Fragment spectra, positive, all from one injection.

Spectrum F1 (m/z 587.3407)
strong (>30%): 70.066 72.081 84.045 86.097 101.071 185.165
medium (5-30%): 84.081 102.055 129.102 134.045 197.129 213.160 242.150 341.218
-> Ion C26H47N6O9+, likely [M+H]+ of C26H46N6O9; structure open. Class: Carboxylic acids and derivatives. It comes off at 2.7 min.
Fragment ions: 242.150 C11H20N3O3+; 213.160 C11H21N2O2+; 197.129 C10H17N2O2+; 185.165 C10H21N2O+; 134.045 C4H8NO4+; 129.102 C6H13N2O+; 102.055 C4H8NO2+; 101.071 C4H9N2O+; 86.097 C5H12N+; 84.081 C5H10N+; 84.045 C4H6NO+; 72.081 C4H10N+; 70.066 C4H8N+

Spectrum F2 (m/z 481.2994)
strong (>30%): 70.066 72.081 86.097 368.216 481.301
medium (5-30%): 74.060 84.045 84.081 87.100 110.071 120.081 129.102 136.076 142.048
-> Ion C22H42N4NaO6+, likely [M+Na]+ of C22H42N4O6; structure open. This ion alone may not settle the call. It comes off at 3.2 min.
Fragment ions: 481.301 C22H42N4NaO6+ precursor; 368.216 C16H31N3NaO5+ loss of C6H11NO; 142.048 C4H9NNaO3+; 136.076 C8H10NO+; 129.102 C6H13N2O+; 120.081 C8H10N+; 110.071 C5H8N3+; 86.097 C5H12N+; 84.081 C5H10N+; 84.045 C4H6NO+; 74.060 C3H8NO+; 72.081 C4H10N+; 70.066 C4H8N+

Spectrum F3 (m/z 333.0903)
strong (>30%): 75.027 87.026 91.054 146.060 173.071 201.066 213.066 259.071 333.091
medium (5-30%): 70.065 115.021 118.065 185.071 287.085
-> Best ion formula, uncertain: C16H17N2O4S+. It comes off at 3.4 min.
Fragment ions: 333.091 C16H17N2O4S+ precursor; 287.085 C15H15N2O2S+ loss of CH2O2; 259.071 C13H11N2O4+ loss of C3H6S; 213.066 C12H9N2O2+ loss of C4H8O2S; 201.066 C11H9N2O2+ loss of C5H8O2S; 185.071 C11H9N2O+ loss of C5H8O3S; 173.071 C10H9N2O+ loss of C6H8O3S; 146.060 C9H8NO+ loss of C7H9NO3S; 118.065 C8H8N+; 115.021 C5H7OS+; 91.054 C7H7+; 87.026 C4H7S+; 75.027 C3H7S+; 70.065 C4H8N+

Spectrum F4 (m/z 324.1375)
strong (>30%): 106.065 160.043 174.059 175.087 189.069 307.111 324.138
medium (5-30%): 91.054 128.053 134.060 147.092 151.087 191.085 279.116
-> The ion is C15H22N3O3S+. It comes off at 3.4 min.
Fragment ions: 324.138 C15H22N3O3S+ precursor; 307.111 C15H19N2O3S+ loss of NH3; 279.116 C14H19N2O2S+ loss of CH3NO; 191.085 C7H15N2O2S+ loss of C8H7NO; 189.069 C7H13N2O2S+ loss of C8H9NO; 175.087 C10H11N2O+ loss of C5H11NO2S; 174.059 C7H12NO2S+ loss of C8H10N2O; 160.043 C6H10NO2S+ loss of C9H12N2O; 151.087 C8H11N2O+ loss of C7H11NO2S; 147.092 C9H11N2+ loss of C6H11NO3S; 134.060 C8H8NO+ loss of C7H14N2O2S; 128.053 C6H10NS+ loss of C9H12N2O3; 106.065 C7H8N+; 91.054 C7H7+

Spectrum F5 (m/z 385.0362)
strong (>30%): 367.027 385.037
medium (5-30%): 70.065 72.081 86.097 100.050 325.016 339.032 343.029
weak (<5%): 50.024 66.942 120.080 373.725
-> Formula C10H12N2O14 ([M+H]+), rings plus double bonds: 6. No structure assigned. It comes off at 3.9 min.
Fragment ions: 385.037 C10H13N2O14+ precursor; 367.027 C10H11N2O13+ loss of H2O; 339.032 C9H11N2O12+ loss of CH2O2; 325.016 C8H9N2O12+ loss of C2H4O2; 72.081 C4H10N+; 70.065 C4H8N+

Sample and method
Species: Mus musculus
Mass spectrometer: Q Exactive
Study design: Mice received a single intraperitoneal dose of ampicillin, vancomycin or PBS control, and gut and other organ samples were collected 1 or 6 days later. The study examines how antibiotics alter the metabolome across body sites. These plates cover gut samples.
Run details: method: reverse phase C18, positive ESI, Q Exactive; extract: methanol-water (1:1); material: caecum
Study: ABX 3D Mouse Plates 1-16
Tags: 3DMouse
